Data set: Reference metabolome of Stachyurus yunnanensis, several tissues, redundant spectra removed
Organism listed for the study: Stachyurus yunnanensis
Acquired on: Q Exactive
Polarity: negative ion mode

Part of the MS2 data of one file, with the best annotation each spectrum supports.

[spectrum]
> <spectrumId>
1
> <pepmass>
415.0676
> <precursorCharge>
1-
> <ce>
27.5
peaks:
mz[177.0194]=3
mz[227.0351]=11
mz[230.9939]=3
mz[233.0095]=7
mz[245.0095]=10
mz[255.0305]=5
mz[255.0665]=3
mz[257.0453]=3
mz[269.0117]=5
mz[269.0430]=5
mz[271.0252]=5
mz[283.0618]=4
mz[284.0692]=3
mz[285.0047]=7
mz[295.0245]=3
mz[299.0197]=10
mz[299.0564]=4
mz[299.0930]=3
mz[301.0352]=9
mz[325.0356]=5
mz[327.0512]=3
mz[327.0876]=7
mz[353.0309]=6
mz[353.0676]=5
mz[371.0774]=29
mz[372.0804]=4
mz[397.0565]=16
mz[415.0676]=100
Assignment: C20H15O10-; most likely C20H16O10 as [M-H]-. No structure assigned.
Annotated peaks: m/z 177.0194 C9H5O4- | m/z 227.0351 C13H7O4- loss of C7H8O6 | m/z 255.0665 C15H11O4- loss of C5H4O6 | m/z 257.0453 C14H9O5- loss of C6H6O5 | m/z 283.0618 C16H11O5- loss of C4H4O5 | m/z 284.0692 C16H12O5-• | m/z 299.0564 C16H11O6- loss of C4H4O4 | m/z 299.0930 C17H15O5- loss of C3O5 | m/z 301.0352 C15H9O7- loss of C5H6O3 | m/z 325.0356 C17H9O7- loss of C3H6O3 | m/z 327.0512 C17H11O7- loss of C3H4O3 | m/z 327.0876 C18H15O6- loss of C2O4 | m/z 353.0676 C19H13O7- loss of CH2O3 | m/z 371.0774 C19H15O8- loss of CO2 | m/z 397.0565 C20H13O9- loss of H2O | m/z 415.0676 C20H15O10- (precursor)

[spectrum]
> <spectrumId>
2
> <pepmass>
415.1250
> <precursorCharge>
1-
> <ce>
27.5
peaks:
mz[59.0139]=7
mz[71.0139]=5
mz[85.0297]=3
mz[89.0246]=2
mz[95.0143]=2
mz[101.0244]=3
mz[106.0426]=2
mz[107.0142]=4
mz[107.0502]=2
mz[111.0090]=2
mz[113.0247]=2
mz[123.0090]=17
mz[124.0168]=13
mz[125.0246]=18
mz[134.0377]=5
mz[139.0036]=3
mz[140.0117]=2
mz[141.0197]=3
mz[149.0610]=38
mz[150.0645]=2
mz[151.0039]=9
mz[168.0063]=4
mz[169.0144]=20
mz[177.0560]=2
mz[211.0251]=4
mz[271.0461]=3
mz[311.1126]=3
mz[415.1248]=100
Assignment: C18H23O11-; most likely C18H24O11 as [M-H]-. No structure assigned.
Annotated peaks: m/z 59.0139 C2H3O2- | m/z 71.0139 C3H3O2- | m/z 85.0297 C4H5O2- | m/z 89.0246 C3H5O3- | m/z 95.0143 C5H3O2- | m/z 101.0244 C4H5O3- | m/z 107.0502 C7H7O- | m/z 111.0090 C5H3O3- | m/z 113.0247 C5H5O3- | m/z 124.0168 C6H4O3-• | m/z 125.0246 C6H5O3- | m/z 134.0377 C8H6O2-• | m/z 141.0197 C6H5O4- | m/z 149.0610 C9H9O2- | m/z 168.0063 C7H4O5-• | m/z 169.0144 C7H5O5- | m/z 177.0560 C10H9O3- | m/z 211.0251 C9H7O6- | m/z 271.0461 C11H11O8- loss of C7H12O3 | m/z 415.1248 C18H23O11- (precursor)

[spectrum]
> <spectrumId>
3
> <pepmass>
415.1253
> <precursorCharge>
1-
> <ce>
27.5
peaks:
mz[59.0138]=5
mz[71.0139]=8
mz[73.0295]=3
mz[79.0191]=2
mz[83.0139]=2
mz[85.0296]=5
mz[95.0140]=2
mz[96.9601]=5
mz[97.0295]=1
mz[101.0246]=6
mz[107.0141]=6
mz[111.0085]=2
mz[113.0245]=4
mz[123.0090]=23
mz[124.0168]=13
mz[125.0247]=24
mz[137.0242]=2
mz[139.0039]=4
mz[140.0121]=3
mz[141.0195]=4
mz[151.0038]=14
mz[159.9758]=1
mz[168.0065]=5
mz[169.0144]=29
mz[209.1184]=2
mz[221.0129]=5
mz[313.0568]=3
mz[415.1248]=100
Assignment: C18H23O11-; most likely C18H24O11 as [M-H]-. No structure assigned.
Annotated peaks: m/z 59.0138 C2H3O2- | m/z 71.0139 C3H3O2- | m/z 73.0295 C3H5O2- | m/z 79.0191 C5H3O- | m/z 83.0139 C4H3O2- | m/z 85.0296 C4H5O2- | m/z 95.0140 C5H3O2- | m/z 97.0295 C5H5O2- | m/z 101.0246 C4H5O3- | m/z 111.0085 C5H3O3- | m/z 113.0245 C5H5O3- | m/z 124.0168 C6H4O3-• | m/z 125.0247 C6H5O3- | m/z 137.0242 C7H5O3- | m/z 141.0195 C6H5O4- | m/z 168.0065 C7H4O5-• | m/z 169.0144 C7H5O5- | m/z 209.1184 C12H17O3- | m/z 313.0568 C13H13O9- loss of C5H10O2 | m/z 415.1248 C18H23O11- (precursor)

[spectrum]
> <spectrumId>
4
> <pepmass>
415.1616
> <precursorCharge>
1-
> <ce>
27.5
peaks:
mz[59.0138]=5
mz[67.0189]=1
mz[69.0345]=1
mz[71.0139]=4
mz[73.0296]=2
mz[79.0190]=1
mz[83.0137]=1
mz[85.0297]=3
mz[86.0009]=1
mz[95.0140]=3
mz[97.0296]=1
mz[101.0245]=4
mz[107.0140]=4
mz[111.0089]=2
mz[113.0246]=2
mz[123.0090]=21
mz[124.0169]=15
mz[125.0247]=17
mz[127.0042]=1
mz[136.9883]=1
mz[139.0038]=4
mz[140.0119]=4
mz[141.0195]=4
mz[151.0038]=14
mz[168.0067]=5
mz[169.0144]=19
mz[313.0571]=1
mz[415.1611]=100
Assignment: C19H27O10-; most likely C19H28O10 as [M-H]-. No structure assigned. Class: Fatty Acyls.
Candidates for C19H28O10 [M-H]-, with the chance of each: 9% CCCCCCOC1OC(COC(=O)c2cc(O)c(O)c(O)c2)C(O)C(O)C1O (in silico) | 3% CCCCCCOC1OC(CO)C(O)C(O)C1OC(=O)c1cc(O)c(O)c(O)c1 (in silico) | 88% none of these
Annotated peaks: m/z 59.0138 C2H3O2- | m/z 67.0189 C4H3O- | m/z 69.0345 C4H5O- | m/z 71.0139 C3H3O2- | m/z 73.0296 C3H5O2- | m/z 79.0190 C5H3O- | m/z 83.0137 C4H3O2- | m/z 85.0297 C4H5O2- | m/z 95.0140 C5H3O2- | m/z 97.0296 C5H5O2- | m/z 101.0245 C4H5O3- | m/z 111.0089 C5H3O3- | m/z 113.0246 C5H5O3- | m/z 124.0169 C6H4O3-• | m/z 125.0247 C6H5O3- | m/z 127.0042 C5H3O4- | m/z 140.0119 C6H4O4-• | m/z 141.0195 C6H5O4- | m/z 168.0067 C7H4O5-• | m/z 169.0144 C7H5O5- | m/z 313.0571 C13H13O9- loss of C6H14O | m/z 415.1611 C19H27O10- (precursor)

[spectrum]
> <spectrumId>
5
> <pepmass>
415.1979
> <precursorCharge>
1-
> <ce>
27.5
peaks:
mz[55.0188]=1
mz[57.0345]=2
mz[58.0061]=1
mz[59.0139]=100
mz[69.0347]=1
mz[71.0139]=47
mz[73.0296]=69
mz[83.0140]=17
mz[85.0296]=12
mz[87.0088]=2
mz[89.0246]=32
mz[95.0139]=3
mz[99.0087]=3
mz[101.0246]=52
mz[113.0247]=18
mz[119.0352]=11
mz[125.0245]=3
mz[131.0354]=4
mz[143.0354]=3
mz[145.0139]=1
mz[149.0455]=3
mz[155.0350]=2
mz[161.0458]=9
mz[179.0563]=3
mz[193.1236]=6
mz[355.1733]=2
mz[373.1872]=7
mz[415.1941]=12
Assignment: C20H31O9-; most likely C20H32O9 as [M-H]-. No structure assigned.
Annotated peaks: m/z 59.0139 C2H3O2- | m/z 71.0139 C3H3O2- | m/z 73.0296 C3H5O2- | m/z 83.0140 C4H3O2- | m/z 85.0296 C4H5O2- | m/z 89.0246 C3H5O3- | m/z 101.0246 C4H5O3- | m/z 113.0247 C5H5O3- | m/z 119.0352 C4H7O4- | m/z 161.0458 C6H9O5- | m/z 193.1236 C12H17O2- | m/z 373.1872 C18H29O8- loss of C2H2O | m/z 415.1941 C20H31O9- (precursor)

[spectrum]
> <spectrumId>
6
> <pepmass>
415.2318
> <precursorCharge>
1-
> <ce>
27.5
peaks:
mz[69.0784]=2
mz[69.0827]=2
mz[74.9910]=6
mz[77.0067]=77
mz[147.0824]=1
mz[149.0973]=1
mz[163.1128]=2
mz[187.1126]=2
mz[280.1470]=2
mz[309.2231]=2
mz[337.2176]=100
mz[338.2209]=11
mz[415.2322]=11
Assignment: The ion is C25H35O3S-.
Annotated peaks: m/z 74.9910 C2H3OS- | m/z 77.0067 C2H5OS- | m/z 337.2176 C23H29O2- loss of C2H6OS | m/z 415.2322 C25H35O3S- (precursor)

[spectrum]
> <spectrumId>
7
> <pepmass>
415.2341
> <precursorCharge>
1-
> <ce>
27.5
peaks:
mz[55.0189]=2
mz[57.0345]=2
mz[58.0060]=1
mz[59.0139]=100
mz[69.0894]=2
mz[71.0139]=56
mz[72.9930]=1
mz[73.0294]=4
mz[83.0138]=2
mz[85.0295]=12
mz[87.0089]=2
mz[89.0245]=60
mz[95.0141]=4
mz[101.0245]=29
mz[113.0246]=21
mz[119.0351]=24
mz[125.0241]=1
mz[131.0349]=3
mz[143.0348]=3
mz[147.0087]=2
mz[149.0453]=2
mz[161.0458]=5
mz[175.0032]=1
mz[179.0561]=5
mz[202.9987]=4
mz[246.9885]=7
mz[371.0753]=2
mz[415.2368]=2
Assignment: C21H35O8-; most likely C21H36O8 as [M-H]-. No structure assigned. Class: Prenol lipids.
Annotated peaks: m/z 59.0139 C2H3O2- | m/z 71.0139 C3H3O2- | m/z 73.0294 C3H5O2- | m/z 85.0295 C4H5O2- | m/z 89.0245 C3H5O3- | m/z 95.0141 C5H3O2- | m/z 101.0245 C4H5O3- | m/z 113.0246 C5H5O3- | m/z 119.0351 C4H7O4- | m/z 161.0458 C6H9O5- | m/z 179.0561 C6H11O6- | m/z 415.2368 C21H35O8- (precursor)

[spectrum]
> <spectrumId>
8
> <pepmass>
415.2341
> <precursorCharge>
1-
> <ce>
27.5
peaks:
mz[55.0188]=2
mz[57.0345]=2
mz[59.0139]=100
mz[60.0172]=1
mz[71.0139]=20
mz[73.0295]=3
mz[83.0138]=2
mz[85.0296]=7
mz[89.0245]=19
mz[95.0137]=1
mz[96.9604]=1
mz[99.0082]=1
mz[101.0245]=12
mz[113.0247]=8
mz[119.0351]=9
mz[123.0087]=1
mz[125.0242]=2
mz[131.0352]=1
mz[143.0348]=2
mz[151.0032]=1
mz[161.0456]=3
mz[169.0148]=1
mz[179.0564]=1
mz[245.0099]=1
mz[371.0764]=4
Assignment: C21H35O8-; most likely C21H36O8 as [M-H]-. No structure assigned.
Annotated peaks: m/z 59.0139 C2H3O2- | m/z 71.0139 C3H3O2- | m/z 85.0296 C4H5O2- | m/z 89.0245 C3H5O3- | m/z 101.0245 C4H5O3- | m/z 113.0247 C5H5O3- | m/z 119.0351 C4H7O4-

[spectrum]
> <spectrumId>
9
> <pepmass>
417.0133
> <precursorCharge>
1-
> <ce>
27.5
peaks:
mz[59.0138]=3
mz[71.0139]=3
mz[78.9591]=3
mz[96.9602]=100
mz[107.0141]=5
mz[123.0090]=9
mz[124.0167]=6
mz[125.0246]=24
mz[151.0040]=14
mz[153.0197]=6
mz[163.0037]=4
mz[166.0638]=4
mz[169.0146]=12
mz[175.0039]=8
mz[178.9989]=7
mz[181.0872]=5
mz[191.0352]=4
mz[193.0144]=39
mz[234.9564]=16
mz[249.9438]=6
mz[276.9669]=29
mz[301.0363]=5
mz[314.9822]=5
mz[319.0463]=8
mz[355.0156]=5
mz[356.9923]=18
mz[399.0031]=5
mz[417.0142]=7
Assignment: The ion is C15H13O12S-.
Annotated peaks: m/z 96.9602 HO4S- | m/z 125.0246 C6H5O3- | m/z 153.0197 C7H5O4- | m/z 169.0146 C7H5O5- | m/z 193.0144 C9H5O5- | m/z 276.9669 C8H5O9S- loss of C7H8O3 | m/z 314.9822 C11H7O9S- loss of C4H6O3 | m/z 319.0463 C15H11O8- loss of H2O4S | m/z 356.9923 C13H9O10S- loss of C2H4O2 | m/z 399.0031 C15H11O11S- loss of H2O | m/z 417.0142 C15H13O12S- (precursor)

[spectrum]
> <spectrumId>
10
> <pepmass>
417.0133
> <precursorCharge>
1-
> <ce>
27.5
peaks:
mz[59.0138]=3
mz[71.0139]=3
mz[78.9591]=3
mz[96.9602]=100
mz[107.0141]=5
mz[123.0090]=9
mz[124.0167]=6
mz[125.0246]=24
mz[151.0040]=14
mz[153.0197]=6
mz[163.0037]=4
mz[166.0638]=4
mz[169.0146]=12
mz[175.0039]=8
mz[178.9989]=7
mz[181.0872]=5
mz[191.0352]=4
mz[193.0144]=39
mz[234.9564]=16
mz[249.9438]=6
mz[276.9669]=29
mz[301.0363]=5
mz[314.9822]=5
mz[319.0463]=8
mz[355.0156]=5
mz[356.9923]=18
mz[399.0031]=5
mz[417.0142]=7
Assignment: The ion is C15H13O12S-.
Annotated peaks: m/z 96.9602 HO4S- | m/z 125.0246 C6H5O3- | m/z 153.0197 C7H5O4- | m/z 169.0146 C7H5O5- | m/z 193.0144 C9H5O5- | m/z 276.9669 C8H5O9S- loss of C7H8O3 | m/z 314.9822 C11H7O9S- loss of C4H6O3 | m/z 319.0463 C15H11O8- loss of H2O4S | m/z 356.9923 C13H9O10S- loss of C2H4O2 | m/z 399.0031 C15H11O11S- loss of H2O | m/z 417.0142 C15H13O12S- (precursor)

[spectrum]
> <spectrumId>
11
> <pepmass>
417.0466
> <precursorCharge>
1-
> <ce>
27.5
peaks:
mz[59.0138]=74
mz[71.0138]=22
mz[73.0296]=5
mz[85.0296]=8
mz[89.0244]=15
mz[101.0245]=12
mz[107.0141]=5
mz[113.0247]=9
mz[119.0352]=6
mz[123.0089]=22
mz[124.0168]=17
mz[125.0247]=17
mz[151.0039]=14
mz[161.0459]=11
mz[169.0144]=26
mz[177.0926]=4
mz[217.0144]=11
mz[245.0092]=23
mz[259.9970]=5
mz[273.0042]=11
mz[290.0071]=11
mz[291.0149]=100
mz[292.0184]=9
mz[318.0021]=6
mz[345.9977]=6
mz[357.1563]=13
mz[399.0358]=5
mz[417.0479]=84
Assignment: C19H13O11-; most likely C19H14O11 as [M-H]-. No structure assigned.
Annotated peaks: m/z 59.0138 C2H3O2- | m/z 71.0138 C3H3O2- | m/z 73.0296 C3H5O2- | m/z 85.0296 C4H5O2- | m/z 89.0244 C3H5O3- | m/z 101.0245 C4H5O3- | m/z 113.0247 C5H5O3- | m/z 124.0168 C6H4O3-• | m/z 125.0247 C6H5O3- | m/z 169.0144 C7H5O5- | m/z 291.0149 C13H7O8- loss of C6H6O3 | m/z 399.0358 C19H11O10- loss of H2O | m/z 417.0479 C19H13O11- (precursor)

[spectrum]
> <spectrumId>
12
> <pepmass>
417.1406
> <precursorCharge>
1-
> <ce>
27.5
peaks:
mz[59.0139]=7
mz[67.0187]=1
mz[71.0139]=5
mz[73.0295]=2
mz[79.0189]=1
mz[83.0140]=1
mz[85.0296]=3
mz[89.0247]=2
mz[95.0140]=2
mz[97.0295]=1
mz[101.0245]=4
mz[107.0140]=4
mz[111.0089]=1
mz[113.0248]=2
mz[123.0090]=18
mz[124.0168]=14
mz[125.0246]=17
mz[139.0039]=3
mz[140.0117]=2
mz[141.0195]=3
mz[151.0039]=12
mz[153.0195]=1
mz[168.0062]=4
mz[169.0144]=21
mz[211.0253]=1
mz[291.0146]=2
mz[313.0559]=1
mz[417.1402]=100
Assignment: C18H25O11-; most likely C18H26O11 as [M-H]-. No structure assigned.
Candidates for C18H26O11 [M-H]-, with the chance of each: 11% CC(O)CC(C)OC1OC(COC(=O)c2cc(O)c(O)c(O)c2)C(O)C(O)C1O (in silico) | 89% none of these
Annotated peaks: m/z 59.0139 C2H3O2- | m/z 67.0187 C4H3O- | m/z 71.0139 C3H3O2- | m/z 73.0295 C3H5O2- | m/z 79.0189 C5H3O- | m/z 83.0140 C4H3O2- | m/z 85.0296 C4H5O2- | m/z 89.0247 C3H5O3- | m/z 95.0140 C5H3O2- | m/z 97.0295 C5H5O2- | m/z 101.0245 C4H5O3- | m/z 111.0089 C5H3O3- | m/z 113.0248 C5H5O3- | m/z 124.0168 C6H4O3-• | m/z 125.0246 C6H5O3- | m/z 141.0195 C6H5O4- | m/z 153.0195 C7H5O4- | m/z 168.0062 C7H4O5-• | m/z 169.0144 C7H5O5- | m/z 211.0253 C9H7O6- | m/z 313.0559 C13H13O9- loss of C5H12O2 | m/z 417.1402 C18H25O11- (precursor)

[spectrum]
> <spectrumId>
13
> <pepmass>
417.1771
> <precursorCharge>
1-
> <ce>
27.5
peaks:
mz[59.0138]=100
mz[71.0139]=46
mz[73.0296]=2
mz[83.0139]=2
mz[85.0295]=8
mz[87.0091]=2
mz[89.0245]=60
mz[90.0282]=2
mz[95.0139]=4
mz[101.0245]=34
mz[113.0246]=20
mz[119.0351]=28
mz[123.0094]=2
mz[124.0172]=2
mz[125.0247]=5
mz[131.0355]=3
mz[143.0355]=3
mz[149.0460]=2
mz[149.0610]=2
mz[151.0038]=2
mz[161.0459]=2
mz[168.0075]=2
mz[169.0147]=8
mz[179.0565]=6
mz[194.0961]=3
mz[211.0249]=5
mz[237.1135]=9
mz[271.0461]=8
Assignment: C19H29O10-; most likely C19H30O10 as [M-H]-. No structure assigned.
Annotated peaks: m/z 59.0138 C2H3O2- | m/z 71.0139 C3H3O2- | m/z 85.0295 C4H5O2- | m/z 89.0245 C3H5O3- | m/z 101.0245 C4H5O3- | m/z 113.0246 C5H5O3- | m/z 119.0351 C4H7O4- | m/z 125.0247 C6H5O3- | m/z 169.0147 C7H5O5- | m/z 179.0565 C6H11O6- | m/z 211.0249 C9H7O6- | m/z 237.1135 C13H17O4- loss of C6H12O6 | m/z 271.0461 C11H11O8- loss of C8H18O2

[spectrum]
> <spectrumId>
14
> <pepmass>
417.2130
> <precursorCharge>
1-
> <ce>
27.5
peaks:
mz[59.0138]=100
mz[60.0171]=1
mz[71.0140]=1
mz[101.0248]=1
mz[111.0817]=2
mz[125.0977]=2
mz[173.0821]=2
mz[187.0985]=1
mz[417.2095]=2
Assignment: Tentative composition C20H33O9-.
Annotated peaks: m/z 59.0138 C2H3O2- | m/z 417.2095 C20H33O9- (precursor)

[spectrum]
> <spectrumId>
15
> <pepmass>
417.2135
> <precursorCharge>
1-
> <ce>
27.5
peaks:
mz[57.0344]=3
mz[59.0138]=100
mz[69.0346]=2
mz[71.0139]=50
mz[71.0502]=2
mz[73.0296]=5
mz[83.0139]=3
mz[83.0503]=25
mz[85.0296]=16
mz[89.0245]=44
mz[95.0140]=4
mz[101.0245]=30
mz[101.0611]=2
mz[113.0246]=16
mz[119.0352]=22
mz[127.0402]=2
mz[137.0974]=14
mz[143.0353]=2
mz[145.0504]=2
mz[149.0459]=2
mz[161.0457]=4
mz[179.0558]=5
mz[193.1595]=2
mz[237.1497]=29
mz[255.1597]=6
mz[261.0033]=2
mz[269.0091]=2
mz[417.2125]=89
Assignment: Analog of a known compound (CC(CCC1C(C(=O)O)=CC(=O)CC1(C)C)OC1OC(CO)C(O)C(O)C1O); mass difference +16.0313, +CH4. So [M-H]- of C20H34O9. The formula is firmer than the structure.
Annotated peaks: m/z 57.0344 C3H5O- | m/z 59.0138 C2H3O2- | m/z 71.0139 C3H3O2- | m/z 71.0502 C4H7O- | m/z 73.0296 C3H5O2- | m/z 83.0139 C4H3O2- | m/z 83.0503 C5H7O- | m/z 85.0296 C4H5O2- | m/z 89.0245 C3H5O3- | m/z 95.0140 C5H3O2- | m/z 101.0245 C4H5O3- | m/z 101.0611 C5H9O2- | m/z 113.0246 C5H5O3- | m/z 119.0352 C4H7O4- | m/z 127.0402 C6H7O3- | m/z 193.1595 C13H21O- | m/z 237.1497 C14H21O3- loss of C6H12O6 | m/z 417.2125 C20H33O9- (precursor)

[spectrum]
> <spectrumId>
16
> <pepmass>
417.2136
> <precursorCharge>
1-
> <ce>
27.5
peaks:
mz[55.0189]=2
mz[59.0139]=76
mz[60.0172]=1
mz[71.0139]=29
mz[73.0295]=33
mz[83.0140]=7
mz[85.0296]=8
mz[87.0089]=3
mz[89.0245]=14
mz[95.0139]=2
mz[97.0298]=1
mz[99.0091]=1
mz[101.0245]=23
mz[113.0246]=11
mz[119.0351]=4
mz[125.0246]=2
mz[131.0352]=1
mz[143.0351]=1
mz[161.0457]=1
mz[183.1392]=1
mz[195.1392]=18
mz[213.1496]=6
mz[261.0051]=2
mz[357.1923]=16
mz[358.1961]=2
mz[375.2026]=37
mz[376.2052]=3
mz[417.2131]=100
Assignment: The ion is C20H33O9-.
Annotated peaks: m/z 59.0139 C2H3O2- | m/z 71.0139 C3H3O2- | m/z 73.0295 C3H5O2- | m/z 83.0140 C4H3O2- | m/z 85.0296 C4H5O2- | m/z 87.0089 C3H3O3- | m/z 89.0245 C3H5O3- | m/z 101.0245 C4H5O3- | m/z 113.0246 C5H5O3- | m/z 119.0351 C4H7O4- | m/z 195.1392 C12H19O2- | m/z 213.1496 C12H21O3- | m/z 357.1923 C18H29O7- loss of C2H4O2 | m/z 375.2026 C18H31O8- loss of C2H2O | m/z 417.2131 C20H33O9- (precursor)

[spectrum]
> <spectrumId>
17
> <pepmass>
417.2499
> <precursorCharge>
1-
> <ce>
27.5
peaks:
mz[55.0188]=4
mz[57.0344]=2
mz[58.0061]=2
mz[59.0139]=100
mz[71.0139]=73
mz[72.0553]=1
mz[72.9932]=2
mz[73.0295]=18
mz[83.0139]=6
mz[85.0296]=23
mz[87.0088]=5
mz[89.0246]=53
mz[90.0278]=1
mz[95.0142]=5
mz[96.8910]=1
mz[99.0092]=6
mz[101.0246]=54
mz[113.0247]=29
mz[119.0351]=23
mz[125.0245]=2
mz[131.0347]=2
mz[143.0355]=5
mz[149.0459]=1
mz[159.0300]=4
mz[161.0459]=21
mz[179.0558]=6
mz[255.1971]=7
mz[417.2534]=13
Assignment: The ion is C21H37O8-.
Annotated peaks: m/z 59.0139 C2H3O2- | m/z 71.0139 C3H3O2- | m/z 73.0295 C3H5O2- | m/z 83.0139 C4H3O2- | m/z 85.0296 C4H5O2- | m/z 87.0088 C3H3O3- | m/z 89.0246 C3H5O3- | m/z 95.0142 C5H3O2- | m/z 99.0092 C4H3O3- | m/z 101.0246 C4H5O3- | m/z 113.0247 C5H5O3- | m/z 119.0351 C4H7O4- | m/z 143.0355 C6H7O4- | m/z 161.0459 C6H9O5- | m/z 179.0558 C6H11O6- | m/z 255.1971 C15H27O3- loss of C6H10O5 | m/z 417.2534 C21H37O8- (precursor)

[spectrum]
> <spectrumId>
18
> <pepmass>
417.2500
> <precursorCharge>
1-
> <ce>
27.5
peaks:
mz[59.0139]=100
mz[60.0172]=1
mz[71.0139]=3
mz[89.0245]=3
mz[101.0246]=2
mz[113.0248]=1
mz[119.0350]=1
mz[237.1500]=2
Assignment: C21H37O8-; most likely C21H38O8 as [M-H]-. No structure assigned.
Annotated peaks: m/z 59.0139 C2H3O2-

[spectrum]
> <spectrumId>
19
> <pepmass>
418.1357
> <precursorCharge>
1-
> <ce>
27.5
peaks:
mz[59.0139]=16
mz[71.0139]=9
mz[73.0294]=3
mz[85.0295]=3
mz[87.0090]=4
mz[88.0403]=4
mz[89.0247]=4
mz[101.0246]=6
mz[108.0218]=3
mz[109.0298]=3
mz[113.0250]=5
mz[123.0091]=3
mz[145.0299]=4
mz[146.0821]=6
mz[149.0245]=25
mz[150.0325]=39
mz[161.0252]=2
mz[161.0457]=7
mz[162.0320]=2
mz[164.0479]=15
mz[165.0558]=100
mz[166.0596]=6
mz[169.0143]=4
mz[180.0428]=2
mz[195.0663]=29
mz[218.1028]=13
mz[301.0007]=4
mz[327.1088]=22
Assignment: Ion C17H24NO11-; neutral C17H25NO11, RDBE 6; structure open.
Annotated peaks: m/z 59.0139 C2H3O2- | m/z 71.0139 C3H3O2- | m/z 88.0403 C3H6NO2- | m/z 101.0246 C4H5O3- | m/z 113.0250 C5H5O3- | m/z 146.0821 C6H12NO3- | m/z 149.0245 C8H5O3- | m/z 150.0325 C8H6O3-• | m/z 161.0457 C6H9O5- | m/z 164.0479 C9H8O3-• | m/z 165.0558 C9H9O3- | m/z 195.0663 C10H11O4- | m/z 218.1028 C9H16NO5- | m/z 327.1088 C15H19O8- loss of C2H5NO3

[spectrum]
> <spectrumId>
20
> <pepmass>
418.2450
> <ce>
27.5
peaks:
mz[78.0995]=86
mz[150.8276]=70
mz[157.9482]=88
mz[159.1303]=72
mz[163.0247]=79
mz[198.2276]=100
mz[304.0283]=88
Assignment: No confident match or formula.

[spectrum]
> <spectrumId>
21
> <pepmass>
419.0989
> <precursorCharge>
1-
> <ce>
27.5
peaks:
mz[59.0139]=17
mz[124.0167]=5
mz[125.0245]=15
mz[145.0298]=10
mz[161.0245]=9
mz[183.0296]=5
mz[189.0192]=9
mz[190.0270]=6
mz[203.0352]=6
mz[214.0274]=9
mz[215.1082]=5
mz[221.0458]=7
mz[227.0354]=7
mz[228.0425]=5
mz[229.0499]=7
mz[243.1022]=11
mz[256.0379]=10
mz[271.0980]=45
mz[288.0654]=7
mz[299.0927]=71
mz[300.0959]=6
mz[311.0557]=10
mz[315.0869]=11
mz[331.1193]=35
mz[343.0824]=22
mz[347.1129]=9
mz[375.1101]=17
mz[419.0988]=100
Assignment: C20H19O10-; most likely C20H20O10 as [M-H]-. No structure assigned.
Annotated peaks: m/z 59.0139 C2H3O2- | m/z 125.0245 C6H5O3- | m/z 145.0298 C9H5O2- | m/z 161.0245 C9H5O3- | m/z 183.0296 C8H7O5- | m/z 203.0352 C11H7O4- | m/z 215.1082 C14H15O2- | m/z 221.0458 C11H9O5- loss of C9H10O5 | m/z 227.0354 C13H7O4- loss of C7H12O6 | m/z 243.1022 C15H15O3- loss of C5H4O7 | m/z 256.0379 C14H8O5-• | m/z 271.0980 C16H15O4- loss of C4H4O6 | m/z 299.0927 C17H15O5- loss of C3H4O5 | m/z 311.0557 C17H11O6- loss of C3H8O4 | m/z 315.0869 C17H15O6- loss of C3H4O4 | m/z 331.1193 C18H19O6- loss of C2O4 | m/z 343.0824 C18H15O7- loss of C2H4O3 | m/z 347.1129 C18H19O7- loss of C2O3 | m/z 375.1101 C19H19O8- loss of CO2 | m/z 419.0988 C20H19O10- (precursor)

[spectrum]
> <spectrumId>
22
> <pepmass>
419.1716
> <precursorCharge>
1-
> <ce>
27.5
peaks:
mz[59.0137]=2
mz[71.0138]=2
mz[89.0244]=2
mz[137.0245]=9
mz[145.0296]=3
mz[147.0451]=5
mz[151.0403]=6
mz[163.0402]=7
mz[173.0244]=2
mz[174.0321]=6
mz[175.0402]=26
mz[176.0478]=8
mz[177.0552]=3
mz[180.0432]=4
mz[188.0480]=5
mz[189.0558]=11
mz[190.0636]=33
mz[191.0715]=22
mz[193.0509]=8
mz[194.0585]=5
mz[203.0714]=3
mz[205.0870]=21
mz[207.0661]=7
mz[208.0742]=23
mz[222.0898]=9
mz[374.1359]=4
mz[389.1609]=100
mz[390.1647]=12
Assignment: C22H27O8-; most likely C22H28O8 as [M-H]-. No structure assigned.
Candidates for C22H28O8 [M-H]-, with the chance of each: 43% COc1cc(CC2COC(c3cc(OC)c(O)c(OC)c3)C2CO)cc(OC)c1O | 57% none of these
Annotated peaks: m/z 137.0245 C7H5O3- | m/z 147.0451 C9H7O2- | m/z 151.0403 C8H7O3- | m/z 163.0402 C9H7O3- | m/z 175.0402 C10H7O3- | m/z 189.0558 C11H9O3- | m/z 190.0636 C11H10O3-• | m/z 191.0715 C11H11O3- | m/z 193.0509 C10H9O4- | m/z 205.0870 C12H13O3- | m/z 207.0661 C11H11O4- | m/z 208.0742 C11H12O4-• | m/z 389.1609 C21H25O7- loss of CH2O
